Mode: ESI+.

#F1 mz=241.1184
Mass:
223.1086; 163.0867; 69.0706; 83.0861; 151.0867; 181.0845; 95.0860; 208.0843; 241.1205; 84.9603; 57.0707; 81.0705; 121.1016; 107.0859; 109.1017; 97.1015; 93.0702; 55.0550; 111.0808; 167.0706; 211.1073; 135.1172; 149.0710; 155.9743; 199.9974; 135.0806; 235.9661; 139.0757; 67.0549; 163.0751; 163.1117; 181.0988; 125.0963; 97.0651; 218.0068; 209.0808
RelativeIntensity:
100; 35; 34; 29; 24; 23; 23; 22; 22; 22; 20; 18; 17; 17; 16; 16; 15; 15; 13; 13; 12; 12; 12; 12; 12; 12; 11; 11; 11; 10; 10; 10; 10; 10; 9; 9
Best ion formula, uncertain: C11H17N2O4+. Confidence 0.65. RT 0.2 min.
Assigned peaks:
- m/z 241.1205 C11H17N2O4+ precursor
- m/z 223.1086 C11H15N2O3+
- m/z 208.0843 C10H12N2O3+•
- m/z 167.0706 C9H11O3+
- m/z 163.0867 C9H11N2O+
- m/z 163.0751 C10H11O2+
- m/z 151.0867 C8H11N2O+
- m/z 149.0710 C8H9N2O+
- m/z 139.0757 C8H11O2+
- m/z 135.1172 C10H15+
- m/z 135.0806 C9H11O+
- m/z 125.0963 C8H13O+
- m/z 121.1016 C9H13+
- m/z 111.0808 C7H11O+
- m/z 109.1017 C8H13+
- m/z 107.0859 C8H11+
- m/z 97.1015 C7H13+
- m/z 97.0651 C6H9O+
- m/z 95.0860 C7H11+
- m/z 93.0702 C7H9+
- m/z 83.0861 C6H11+
- m/z 81.0705 C6H9+
- m/z 69.0706 C5H9+
- m/z 67.0549 C5H7+
- m/z 57.0707 C4H9+
- m/z 55.0550 C4H7+

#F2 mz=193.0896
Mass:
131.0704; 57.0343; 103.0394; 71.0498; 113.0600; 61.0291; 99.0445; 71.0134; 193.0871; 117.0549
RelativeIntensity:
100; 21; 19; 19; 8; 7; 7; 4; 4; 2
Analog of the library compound (C[S+](C)CCC(O)CC(=O)[O-]); mass difference +14.0157, +CH2. Formula C8H16O3S, [M+H]+. Suggests one more CH2 (methylated form or homolog). The scaffold is a hypothesis. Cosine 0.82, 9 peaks. RT 0.7 min.
Assigned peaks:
- m/z 131.0704 C6H11O3+
- m/z 117.0549 C5H9O3+
- m/z 113.0600 C6H9O2+
- m/z 103.0394 C4H7O3+
- m/z 99.0445 C5H7O2+
- m/z 71.0498 C4H7O+
- m/z 71.0134 C3H3O2+
- m/z 61.0291 C2H5O2+
- m/z 57.0343 C3H5O+

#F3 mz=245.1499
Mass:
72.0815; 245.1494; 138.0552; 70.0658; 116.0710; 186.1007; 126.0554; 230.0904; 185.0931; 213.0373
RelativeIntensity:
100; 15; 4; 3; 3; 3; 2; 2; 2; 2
The ion is C11H21N2O4+. Confidence 0.98. RT 1.0 min.
Assigned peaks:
- m/z 245.1494 C11H21N2O4+ precursor
- m/z 72.0815 C4H10N+

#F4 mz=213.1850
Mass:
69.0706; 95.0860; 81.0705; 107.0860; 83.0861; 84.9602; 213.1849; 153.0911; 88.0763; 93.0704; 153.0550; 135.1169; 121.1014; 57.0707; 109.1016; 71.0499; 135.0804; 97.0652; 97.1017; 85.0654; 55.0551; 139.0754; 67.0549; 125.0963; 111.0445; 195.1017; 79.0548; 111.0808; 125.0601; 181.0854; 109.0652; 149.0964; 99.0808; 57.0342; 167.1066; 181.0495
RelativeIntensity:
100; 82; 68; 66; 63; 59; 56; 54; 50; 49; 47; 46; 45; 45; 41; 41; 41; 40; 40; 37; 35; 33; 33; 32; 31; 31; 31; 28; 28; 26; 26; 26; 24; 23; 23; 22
C13H25O2+; most likely C13H24O2 as [M+H]+. No structure assigned. Confidence 0.98. RT 0.2 min.
Assigned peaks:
- m/z 213.1849 C13H25O2+ precursor
- m/z 135.1169 C10H15+
- m/z 125.0963 C8H13O+
- m/z 111.0808 C7H11O+
- m/z 109.1016 C8H13+
- m/z 109.0652 C7H9O+
- m/z 107.0860 C8H11+
- m/z 99.0808 C6H11O+
- m/z 97.1017 C7H13+
- m/z 97.0652 C6H9O+
- m/z 95.0860 C7H11+
- m/z 93.0704 C7H9+
- m/z 85.0654 C5H9O+
- m/z 83.0861 C6H11+
- m/z 81.0705 C6H9+
- m/z 79.0548 C6H7+
- m/z 71.0499 C4H7O+
- m/z 69.0706 C5H9+
- m/z 67.0549 C5H7+
- m/z 57.0707 C4H9+
- m/z 57.0342 C3H5O+
- m/z 55.0551 C4H7+

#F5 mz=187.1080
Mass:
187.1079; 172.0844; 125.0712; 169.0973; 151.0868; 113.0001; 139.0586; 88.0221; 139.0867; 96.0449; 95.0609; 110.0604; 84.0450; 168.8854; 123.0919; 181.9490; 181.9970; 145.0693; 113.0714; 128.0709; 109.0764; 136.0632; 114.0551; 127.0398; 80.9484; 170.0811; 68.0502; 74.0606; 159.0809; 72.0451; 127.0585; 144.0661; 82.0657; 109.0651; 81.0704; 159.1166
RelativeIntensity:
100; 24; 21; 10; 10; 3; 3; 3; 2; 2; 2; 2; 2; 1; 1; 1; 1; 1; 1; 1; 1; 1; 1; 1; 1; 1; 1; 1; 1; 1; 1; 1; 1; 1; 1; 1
Best ion formula, uncertain: C8H15N2O3+. Confidence 0.72. RT 0.7 min.
Assigned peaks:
- m/z 187.1079 C8H15N2O3+ precursor
- m/z 170.0811 C8H12NO3+
- m/z 169.0973 C8H13N2O2+
- m/z 151.0868 C8H11N2O+
- m/z 139.0867 C7H11N2O+
- m/z 128.0709 C6H10NO2+
- m/z 127.0398 C6H7O3+
- m/z 125.0712 C6H9N2O+
- m/z 123.0919 C7H11N2+
- m/z 114.0551 C5H8NO2+
- m/z 113.0714 C5H9N2O+
- m/z 110.0604 C6H8NO+
- m/z 109.0764 C6H9N2+
- m/z 96.0449 C5H6NO+
- m/z 95.0609 C5H7N2+
- m/z 84.0450 C4H6NO+

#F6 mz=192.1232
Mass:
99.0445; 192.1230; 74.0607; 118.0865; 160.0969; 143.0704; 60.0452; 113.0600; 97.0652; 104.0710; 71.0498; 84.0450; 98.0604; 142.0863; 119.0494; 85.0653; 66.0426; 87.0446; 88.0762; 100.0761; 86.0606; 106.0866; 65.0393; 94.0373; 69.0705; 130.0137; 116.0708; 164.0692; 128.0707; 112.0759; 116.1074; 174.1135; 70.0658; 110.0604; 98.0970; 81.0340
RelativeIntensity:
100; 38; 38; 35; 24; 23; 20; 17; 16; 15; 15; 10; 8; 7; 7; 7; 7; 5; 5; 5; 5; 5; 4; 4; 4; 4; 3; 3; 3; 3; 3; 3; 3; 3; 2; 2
The ion is C8H18NO4+. Confidence 1.00. RT 1.1 min.
Assigned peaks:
- m/z 192.1230 C8H18NO4+ precursor
- m/z 160.0969 C7H14NO3+
- m/z 143.0704 C7H11O3+
- m/z 142.0863 C7H12NO2+
- m/z 118.0865 C5H12NO2+
- m/z 113.0600 C6H9O2+
- m/z 106.0866 C4H12NO2+
- m/z 104.0710 C4H10NO2+
- m/z 100.0761 C5H10NO+
- m/z 99.0445 C5H7O2+
- m/z 98.0604 C5H8NO+
- m/z 97.0652 C6H9O+
- m/z 88.0762 C4H10NO+
- m/z 87.0446 C4H7O2+
- m/z 86.0606 C4H8NO+
- m/z 85.0653 C5H9O+
- m/z 84.0450 C4H6NO+
- m/z 74.0607 C3H8NO+
- m/z 71.0498 C4H7O+
- m/z 69.0705 C5H9+
- m/z 65.0393 C5H5+
- m/z 60.0452 C2H6NO+

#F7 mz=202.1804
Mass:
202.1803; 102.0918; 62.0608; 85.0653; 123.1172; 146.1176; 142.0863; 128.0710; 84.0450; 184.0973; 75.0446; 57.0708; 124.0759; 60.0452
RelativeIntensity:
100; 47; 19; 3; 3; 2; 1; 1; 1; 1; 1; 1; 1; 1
Level 2: 4-Hydroxy-1-(2-hydroxyethyl)-2,2,6,6-tetramethylpiperidine | C11H23NO2 | [M+H]+ | CC1(C)CC(O)CC(C)(C)N1CCO. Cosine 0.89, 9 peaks. RT 0.7 min.
Assigned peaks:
- m/z 202.1803 C11H24NO2+ precursor
- m/z 146.1176 C7H16NO2+
- m/z 123.1172 C9H15+
- m/z 102.0918 C5H12NO+
- m/z 85.0653 C5H9O+
- m/z 62.0608 C2H8NO+

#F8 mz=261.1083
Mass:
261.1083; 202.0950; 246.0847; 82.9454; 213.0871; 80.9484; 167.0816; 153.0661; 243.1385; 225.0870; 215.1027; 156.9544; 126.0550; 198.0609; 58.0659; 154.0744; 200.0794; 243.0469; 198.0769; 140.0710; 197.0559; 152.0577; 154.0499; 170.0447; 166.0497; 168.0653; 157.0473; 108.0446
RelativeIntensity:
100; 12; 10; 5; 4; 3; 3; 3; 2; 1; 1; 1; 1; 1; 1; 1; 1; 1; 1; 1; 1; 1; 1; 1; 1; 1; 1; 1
C10H17N2O6+; most likely C10H16N2O6 as [M+H]+. No structure assigned. Class: Carboxylic acids and derivatives. Confidence 0.98. RT 0.7 min.
Structure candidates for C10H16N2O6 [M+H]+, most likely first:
- COC1=C(N)CC(O)(CO)C(O)C1=NCC(=O)O (in silico) 0.09
- COC1=C(N)C(O)C(O)(CO)CC1=NCC(=O)O (in silico) 0.04
- something else 0.87
Assigned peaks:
- m/z 261.1083 C10H17N2O6+ precursor
- m/z 246.0847 C9H14N2O6+•
- m/z 225.0870 C10H13N2O4+
- m/z 215.1027 C9H15N2O4+
- m/z 213.0871 C9H13N2O4+
- m/z 198.0769 C9H12NO4+
- m/z 197.0559 C8H9N2O4+
- m/z 170.0447 C7H8NO4+
- m/z 168.0653 C8H10NO3+
- m/z 167.0816 C8H11N2O2+
- m/z 166.0497 C8H8NO3+
- m/z 154.0499 C7H8NO3+
- m/z 153.0661 C7H9N2O2+
- m/z 140.0710 C7H10NO2+
- m/z 126.0550 C6H8NO2+
- m/z 108.0446 C6H6NO+
- m/z 58.0659 C3H8N+

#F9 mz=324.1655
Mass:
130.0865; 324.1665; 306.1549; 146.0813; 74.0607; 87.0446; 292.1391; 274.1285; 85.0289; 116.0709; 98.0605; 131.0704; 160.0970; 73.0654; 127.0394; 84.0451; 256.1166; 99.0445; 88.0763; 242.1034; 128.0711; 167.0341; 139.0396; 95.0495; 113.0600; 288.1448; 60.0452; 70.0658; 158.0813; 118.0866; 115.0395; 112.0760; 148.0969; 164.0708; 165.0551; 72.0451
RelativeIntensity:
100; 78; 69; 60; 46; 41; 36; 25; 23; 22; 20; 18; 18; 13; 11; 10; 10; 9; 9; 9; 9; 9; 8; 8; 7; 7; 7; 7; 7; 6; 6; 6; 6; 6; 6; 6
C13H26NO8+; most likely C13H25NO8 as [M+H]+. No structure assigned. Confidence 0.88. RT 1.1 min.
Assigned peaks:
- m/z 324.1665 C13H26NO8+ precursor
- m/z 306.1549 C13H24NO7+
- m/z 288.1448 C13H22NO6+
- m/z 274.1285 C12H20NO6+
- m/z 242.1034 C11H16NO5+
- m/z 167.0341 C8H7O4+
- m/z 165.0551 C9H9O3+
- m/z 164.0708 C9H10NO2+
- m/z 160.0970 C7H14NO3+
- m/z 158.0813 C7H12NO3+
- m/z 148.0969 C6H14NO3+
- m/z 146.0813 C6H12NO3+
- m/z 139.0396 C7H7O3+
- m/z 131.0704 C6H11O3+
- m/z 130.0865 C6H12NO2+
- m/z 128.0711 C6H10NO2+
- m/z 127.0394 C6H7O3+
- m/z 118.0866 C5H12NO2+
- m/z 116.0709 C5H10NO2+
- m/z 115.0395 C5H7O3+
- m/z 113.0600 C6H9O2+
- m/z 112.0760 C6H10NO+
- m/z 99.0445 C5H7O2+
- m/z 98.0605 C5H8NO+
- m/z 95.0495 C6H7O+
- m/z 88.0763 C4H10NO+
- m/z 87.0446 C4H7O2+
- m/z 85.0289 C4H5O2+
- m/z 84.0451 C4H6NO+
- m/z 74.0607 C3H8NO+
- m/z 73.0654 C4H9O+
- m/z 72.0451 C3H6NO+
- m/z 70.0658 C4H8N+
- m/z 60.0452 C2H6NO+

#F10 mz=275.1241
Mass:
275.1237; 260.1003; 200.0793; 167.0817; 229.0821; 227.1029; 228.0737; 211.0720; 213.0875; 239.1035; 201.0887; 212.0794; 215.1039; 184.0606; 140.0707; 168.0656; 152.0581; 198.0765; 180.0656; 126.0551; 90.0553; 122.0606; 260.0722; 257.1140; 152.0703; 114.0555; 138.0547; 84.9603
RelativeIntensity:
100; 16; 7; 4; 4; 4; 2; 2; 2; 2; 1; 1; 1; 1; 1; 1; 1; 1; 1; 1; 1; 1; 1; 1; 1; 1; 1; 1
C11H19N2O6+; most likely C11H18N2O6 as [M+H]+. No structure assigned. Confidence 0.99. RT 0.8 min.
Assigned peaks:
- m/z 275.1237 C11H19N2O6+ precursor
- m/z 260.1003 C10H16N2O6+•
- m/z 239.1035 C11H15N2O4+
- m/z 229.0821 C9H13N2O5+
- m/z 227.1029 C10H15N2O4+
- m/z 215.1039 C9H15N2O4+
- m/z 213.0875 C9H13N2O4+
- m/z 211.0720 C9H11N2O4+
- m/z 201.0887 C8H13N2O4+
- m/z 200.0793 C8H12N2O4+•
- m/z 198.0765 C9H12NO4+
- m/z 184.0606 C8H10NO4+
- m/z 180.0656 C9H10NO3+
- m/z 168.0656 C8H10NO3+
- m/z 167.0817 C8H11N2O2+
- m/z 140.0707 C7H10NO2+
- m/z 126.0551 C6H8NO2+
- m/z 122.0606 C7H8NO+
- m/z 90.0553 C3H8NO2+

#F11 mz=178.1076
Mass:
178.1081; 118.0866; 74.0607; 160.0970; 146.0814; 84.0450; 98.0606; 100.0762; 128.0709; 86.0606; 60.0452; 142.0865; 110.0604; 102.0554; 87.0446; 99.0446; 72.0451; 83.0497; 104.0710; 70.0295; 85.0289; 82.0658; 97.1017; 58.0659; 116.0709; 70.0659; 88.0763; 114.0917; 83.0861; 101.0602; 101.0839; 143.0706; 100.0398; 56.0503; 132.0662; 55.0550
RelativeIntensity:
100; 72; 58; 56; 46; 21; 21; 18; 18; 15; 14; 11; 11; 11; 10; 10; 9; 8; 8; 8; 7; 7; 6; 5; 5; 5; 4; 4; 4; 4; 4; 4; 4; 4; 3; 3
C7H16NO4+; most likely C7H15NO4 as [M+H]+. No structure assigned. Confidence 0.96. RT 0.7 min.
Structure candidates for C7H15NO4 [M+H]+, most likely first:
- CC(CO)NC(C(=O)O)C(C)O 0.35
- something else 0.65
Assigned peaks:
- m/z 178.1081 C7H16NO4+ precursor
- m/z 160.0970 C7H14NO3+
- m/z 146.0814 C6H12NO3+
- m/z 143.0706 C7H11O3+
- m/z 142.0865 C7H12NO2+
- m/z 132.0662 C5H10NO3+
- m/z 128.0709 C6H10NO2+
- m/z 118.0866 C5H12NO2+
- m/z 116.0709 C5H10NO2+
- m/z 114.0917 C6H12NO+
- m/z 110.0604 C6H8NO+
- m/z 104.0710 C4H10NO2+
- m/z 102.0554 C4H8NO2+
- m/z 101.0602 C5H9O2+
- m/z 100.0762 C5H10NO+
- m/z 100.0398 C4H6NO2+
- m/z 99.0446 C5H7O2+
- m/z 98.0606 C5H8NO+
- m/z 88.0763 C4H10NO+
- m/z 87.0446 C4H7O2+
- m/z 86.0606 C4H8NO+
- m/z 85.0289 C4H5O2+
- m/z 84.0450 C4H6NO+
- m/z 83.0861 C6H11+
- m/z 83.0497 C5H7O+
- m/z 82.0658 C5H8N+
- m/z 74.0607 C3H8NO+
- m/z 72.0451 C3H6NO+
- m/z 70.0659 C4H8N+
- m/z 70.0295 C3H4NO+
- m/z 60.0452 C2H6NO+
- m/z 58.0659 C3H8N+
- m/z 56.0503 C3H6N+
- m/z 55.0550 C4H7+

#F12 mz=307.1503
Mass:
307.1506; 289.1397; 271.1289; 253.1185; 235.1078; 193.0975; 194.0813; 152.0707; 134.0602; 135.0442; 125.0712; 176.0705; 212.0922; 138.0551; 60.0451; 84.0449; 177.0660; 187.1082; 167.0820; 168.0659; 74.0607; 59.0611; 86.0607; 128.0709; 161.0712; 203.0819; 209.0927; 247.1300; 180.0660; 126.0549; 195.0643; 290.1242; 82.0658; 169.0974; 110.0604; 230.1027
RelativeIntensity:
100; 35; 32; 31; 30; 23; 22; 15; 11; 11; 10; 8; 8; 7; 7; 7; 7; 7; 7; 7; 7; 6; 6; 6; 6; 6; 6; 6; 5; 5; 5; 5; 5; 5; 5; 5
C12H23N2O7+; most likely C12H22N2O7 as [M+H]+. No structure assigned. Confidence 0.95. RT 0.8 min.
Assigned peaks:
- m/z 307.1506 C12H23N2O7+ precursor
- m/z 290.1242 C12H20NO7+
- m/z 289.1397 C12H21N2O6+
- m/z 271.1289 C12H19N2O5+
- m/z 253.1185 C12H17N2O4+
- m/z 247.1300 C10H19N2O5+
- m/z 235.1078 C12H15N2O3+
- m/z 230.1027 C10H16NO5+
- m/z 212.0922 C10H14NO4+
- m/z 209.0927 C10H13N2O3+
- m/z 203.0819 C11H11N2O2+
- m/z 194.0813 C10H12NO3+
- m/z 193.0975 C10H13N2O2+
- m/z 187.1082 C8H15N2O3+
- m/z 180.0660 C9H10NO3+
- m/z 177.0660 C9H9N2O2+
- m/z 176.0705 C10H10NO2+
- m/z 169.0974 C8H13N2O2+
- m/z 168.0659 C8H10NO3+
- m/z 167.0820 C8H11N2O2+
- m/z 161.0712 C9H9N2O+
- m/z 152.0707 C8H10NO2+
- m/z 138.0551 C7H8NO2+
- m/z 135.0442 C8H7O2+
- m/z 134.0602 C8H8NO+
- m/z 128.0709 C6H10NO2+
- m/z 126.0549 C6H8NO2+
- m/z 125.0712 C6H9N2O+
- m/z 110.0604 C6H8NO+
- m/z 86.0607 C4H8NO+
- m/z 84.0449 C4H6NO+
- m/z 82.0658 C5H8N+
- m/z 74.0607 C3H8NO+
- m/z 60.0451 C2H6NO+
- m/z 59.0611 C2H7N2+

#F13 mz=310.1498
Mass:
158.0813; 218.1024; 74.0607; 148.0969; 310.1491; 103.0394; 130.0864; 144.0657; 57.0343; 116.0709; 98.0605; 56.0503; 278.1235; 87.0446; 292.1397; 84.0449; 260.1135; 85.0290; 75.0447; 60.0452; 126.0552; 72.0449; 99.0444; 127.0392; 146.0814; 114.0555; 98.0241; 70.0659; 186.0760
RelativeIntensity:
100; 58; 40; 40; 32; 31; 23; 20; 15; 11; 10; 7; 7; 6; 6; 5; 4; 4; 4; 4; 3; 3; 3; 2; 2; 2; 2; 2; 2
The ion is C12H24NO8+. Confidence 0.97. RT 1.1 min.
Assigned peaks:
- m/z 310.1491 C12H24NO8+ precursor
- m/z 292.1397 C12H22NO7+
- m/z 278.1235 C11H20NO7+
- m/z 260.1135 C11H18NO6+
- m/z 218.1024 C9H16NO5+
- m/z 158.0813 C7H12NO3+
- m/z 148.0969 C6H14NO3+
- m/z 144.0657 C6H10NO3+
- m/z 130.0864 C6H12NO2+
- m/z 116.0709 C5H10NO2+
- m/z 103.0394 C4H7O3+
- m/z 98.0605 C5H8NO+
- m/z 87.0446 C4H7O2+
- m/z 84.0449 C4H6NO+
- m/z 74.0607 C3H8NO+
- m/z 57.0343 C3H5O+
- m/z 56.0503 C3H6N+

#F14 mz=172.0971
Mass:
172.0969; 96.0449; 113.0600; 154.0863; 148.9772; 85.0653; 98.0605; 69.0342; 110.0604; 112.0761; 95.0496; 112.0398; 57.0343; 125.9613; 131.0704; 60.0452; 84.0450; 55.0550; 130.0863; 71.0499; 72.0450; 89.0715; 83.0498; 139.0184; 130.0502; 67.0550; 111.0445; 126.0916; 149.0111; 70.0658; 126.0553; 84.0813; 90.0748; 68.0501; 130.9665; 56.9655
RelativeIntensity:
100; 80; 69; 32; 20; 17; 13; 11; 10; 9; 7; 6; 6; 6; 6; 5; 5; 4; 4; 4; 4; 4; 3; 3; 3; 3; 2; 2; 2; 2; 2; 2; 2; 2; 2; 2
The ion is C8H14NO3+. Confidence 0.99. RT 1.3 min.
Assigned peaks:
- m/z 172.0969 C8H14NO3+ precursor
- m/z 154.0863 C8H12NO2+
- m/z 131.0704 C6H11O3+
- m/z 130.0863 C6H12NO2+
- m/z 113.0600 C6H9O2+
- m/z 112.0761 C6H10NO+
- m/z 112.0398 C5H6NO2+
- m/z 110.0604 C6H8NO+
- m/z 98.0605 C5H8NO+
- m/z 96.0449 C5H6NO+
- m/z 95.0496 C6H7O+
- m/z 85.0653 C5H9O+
- m/z 84.0450 C4H6NO+
- m/z 83.0498 C5H7O+
- m/z 72.0450 C3H6NO+
- m/z 71.0499 C4H7O+
- m/z 69.0342 C4H5O+
- m/z 60.0452 C2H6NO+
- m/z 57.0343 C3H5O+
- m/z 55.0550 C4H7+

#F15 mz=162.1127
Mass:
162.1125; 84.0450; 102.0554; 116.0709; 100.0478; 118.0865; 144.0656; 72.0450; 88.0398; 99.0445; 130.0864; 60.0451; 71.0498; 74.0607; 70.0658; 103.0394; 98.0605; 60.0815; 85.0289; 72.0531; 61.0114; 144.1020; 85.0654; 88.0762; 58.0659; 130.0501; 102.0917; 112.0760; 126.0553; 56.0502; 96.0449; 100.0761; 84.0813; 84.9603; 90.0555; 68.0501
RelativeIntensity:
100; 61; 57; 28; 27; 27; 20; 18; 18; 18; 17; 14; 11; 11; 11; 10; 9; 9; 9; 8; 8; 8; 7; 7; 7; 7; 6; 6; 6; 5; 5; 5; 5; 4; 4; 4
The ion is C7H16NO3+. Confidence 0.98. RT 0.7 min.
Assigned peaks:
- m/z 162.1125 C7H16NO3+ precursor
- m/z 144.1020 C7H14NO2+
- m/z 130.0864 C6H12NO2+
- m/z 118.0865 C5H12NO2+
- m/z 116.0709 C5H10NO2+
- m/z 112.0760 C6H10NO+
- m/z 103.0394 C4H7O3+
- m/z 102.0917 C5H12NO+
- m/z 102.0554 C4H8NO2+
- m/z 100.0761 C5H10NO+
- m/z 99.0445 C5H7O2+
- m/z 98.0605 C5H8NO+
- m/z 96.0449 C5H6NO+
- m/z 90.0555 C3H8NO2+
- m/z 88.0762 C4H10NO+
- m/z 88.0398 C3H6NO2+
- m/z 85.0654 C5H9O+
- m/z 85.0289 C4H5O2+
- m/z 84.0813 C5H10N+
- m/z 84.0450 C4H6NO+
- m/z 74.0607 C3H8NO+
- m/z 72.0450 C3H6NO+
- m/z 71.0498 C4H7O+
- m/z 70.0658 C4H8N+
- m/z 68.0501 C4H6N+
- m/z 60.0815 C3H10N+
- m/z 60.0451 C2H6NO+
- m/z 58.0659 C3H8N+
- m/z 56.0502 C3H6N+

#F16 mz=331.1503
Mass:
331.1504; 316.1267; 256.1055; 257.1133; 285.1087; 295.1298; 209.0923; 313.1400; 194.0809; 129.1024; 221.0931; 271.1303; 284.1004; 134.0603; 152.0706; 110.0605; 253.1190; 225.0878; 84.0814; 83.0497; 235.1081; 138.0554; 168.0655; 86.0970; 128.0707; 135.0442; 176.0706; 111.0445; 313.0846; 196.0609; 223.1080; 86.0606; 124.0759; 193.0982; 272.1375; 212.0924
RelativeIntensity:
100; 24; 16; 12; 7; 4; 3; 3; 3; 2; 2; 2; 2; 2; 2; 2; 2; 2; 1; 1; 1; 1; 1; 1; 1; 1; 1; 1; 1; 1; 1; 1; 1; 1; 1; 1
C14H23N2O7+; most likely C14H22N2O7 as [M+H]+. No structure assigned. Class: Carboxylic acids and derivatives. Confidence 0.97. RT 1.2 min.
Assigned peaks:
- m/z 331.1504 C14H23N2O7+ precursor
- m/z 316.1267 C13H20N2O7+•
- m/z 313.1400 C14H21N2O6+
- m/z 295.1298 C14H19N2O5+
- m/z 285.1087 C12H17N2O6+
- m/z 271.1303 C12H19N2O5+
- m/z 257.1133 C11H17N2O5+
- m/z 256.1055 C11H16N2O5+•
- m/z 253.1190 C12H17N2O4+
- m/z 235.1081 C12H15N2O3+
- m/z 225.0878 C10H13N2O4+
- m/z 223.1080 C11H15N2O3+
- m/z 221.0931 C11H13N2O3+
- m/z 212.0924 C10H14NO4+
- m/z 209.0923 C10H13N2O3+
- m/z 196.0609 C9H10NO4+
- m/z 193.0982 C10H13N2O2+
- m/z 176.0706 C10H10NO2+
- m/z 168.0655 C8H10NO3+
- m/z 152.0706 C8H10NO2+
- m/z 138.0554 C7H8NO2+
- m/z 135.0442 C8H7O2+
- m/z 134.0603 C8H8NO+
- m/z 129.1024 C6H13N2O+
- m/z 128.0707 C6H10NO2+
- m/z 124.0759 C7H10NO+
- m/z 111.0445 C6H7O2+
- m/z 110.0605 C6H8NO+
- m/z 86.0970 C5H12N+
- m/z 86.0606 C4H8NO+
- m/z 84.0814 C5H10N+
- m/z 83.0497 C5H7O+

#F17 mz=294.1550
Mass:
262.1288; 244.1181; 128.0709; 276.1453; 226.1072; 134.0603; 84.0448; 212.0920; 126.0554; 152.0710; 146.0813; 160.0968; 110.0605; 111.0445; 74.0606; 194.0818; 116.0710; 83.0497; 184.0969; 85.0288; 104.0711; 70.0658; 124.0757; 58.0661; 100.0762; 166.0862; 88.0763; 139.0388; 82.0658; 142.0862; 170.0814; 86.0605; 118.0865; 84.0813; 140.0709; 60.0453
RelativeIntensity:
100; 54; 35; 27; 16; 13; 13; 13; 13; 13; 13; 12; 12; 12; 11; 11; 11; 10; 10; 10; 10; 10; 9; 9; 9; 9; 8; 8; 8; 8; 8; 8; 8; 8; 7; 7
C12H24NO7+; most likely C12H23NO7 as [M+H]+. No structure assigned. Class: Organooxygen compounds. Confidence 0.94. RT 1.1 min.
Assigned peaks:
- m/z 276.1453 C12H22NO6+
- m/z 262.1288 C11H20NO6+
- m/z 244.1181 C11H18NO5+
- m/z 226.1072 C11H16NO4+
- m/z 212.0920 C10H14NO4+
- m/z 194.0818 C10H12NO3+
- m/z 184.0969 C9H14NO3+
- m/z 166.0862 C9H12NO2+
- m/z 160.0968 C7H14NO3+
- m/z 152.0710 C8H10NO2+
- m/z 146.0813 C6H12NO3+
- m/z 142.0862 C7H12NO2+
- m/z 140.0709 C7H10NO2+
- m/z 139.0388 C7H7O3+
- m/z 134.0603 C8H8NO+
- m/z 128.0709 C6H10NO2+
- m/z 126.0554 C6H8NO2+
- m/z 124.0757 C7H10NO+
- m/z 118.0865 C5H12NO2+
- m/z 116.0710 C5H10NO2+
- m/z 111.0445 C6H7O2+
- m/z 110.0605 C6H8NO+
- m/z 104.0711 C4H10NO2+
- m/z 100.0762 C5H10NO+
- m/z 88.0763 C4H10NO+
- m/z 86.0605 C4H8NO+
- m/z 85.0288 C4H5O2+
- m/z 84.0813 C5H10N+
- m/z 84.0448 C4H6NO+
- m/z 83.0497 C5H7O+
- m/z 82.0658 C5H8N+
- m/z 74.0606 C3H8NO+
- m/z 70.0658 C4H8N+
- m/z 60.0453 C2H6NO+
- m/z 58.0661 C3H8N+

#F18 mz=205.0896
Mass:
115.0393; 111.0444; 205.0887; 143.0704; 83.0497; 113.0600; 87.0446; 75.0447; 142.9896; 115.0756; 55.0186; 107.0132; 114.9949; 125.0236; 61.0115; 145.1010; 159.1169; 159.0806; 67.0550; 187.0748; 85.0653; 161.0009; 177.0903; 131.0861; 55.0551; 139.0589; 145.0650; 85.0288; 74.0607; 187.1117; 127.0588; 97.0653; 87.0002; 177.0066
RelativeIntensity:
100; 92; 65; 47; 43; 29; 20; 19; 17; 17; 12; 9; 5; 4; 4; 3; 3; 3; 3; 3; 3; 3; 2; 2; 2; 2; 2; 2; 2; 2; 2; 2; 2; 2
Best ion formula, uncertain: C9H17O3S+. Confidence 0.60. RT 1.1 min.
Assigned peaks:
- m/z 205.0887 C9H17O3S+ precursor
- m/z 143.0704 C7H11O3+
- m/z 115.0756 C6H11O2+
- m/z 115.0393 C5H7O3+
- m/z 113.0600 C6H9O2+
- m/z 111.0444 C6H7O2+
- m/z 87.0446 C4H7O2+
- m/z 83.0497 C5H7O+
- m/z 75.0447 C3H7O2+
- m/z 55.0186 C3H3O+

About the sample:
Source given for the study: environmental samples
Preparation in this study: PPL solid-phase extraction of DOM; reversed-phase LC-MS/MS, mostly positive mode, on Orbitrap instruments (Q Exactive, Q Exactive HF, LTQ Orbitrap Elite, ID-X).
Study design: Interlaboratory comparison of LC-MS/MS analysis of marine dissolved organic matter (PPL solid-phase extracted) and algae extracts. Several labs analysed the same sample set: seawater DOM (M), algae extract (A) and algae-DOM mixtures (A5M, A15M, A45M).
Material: marine dissolved organic matter, PPL extract
Method: laboratory 7
Extract: PPL solid-phase extraction
Title: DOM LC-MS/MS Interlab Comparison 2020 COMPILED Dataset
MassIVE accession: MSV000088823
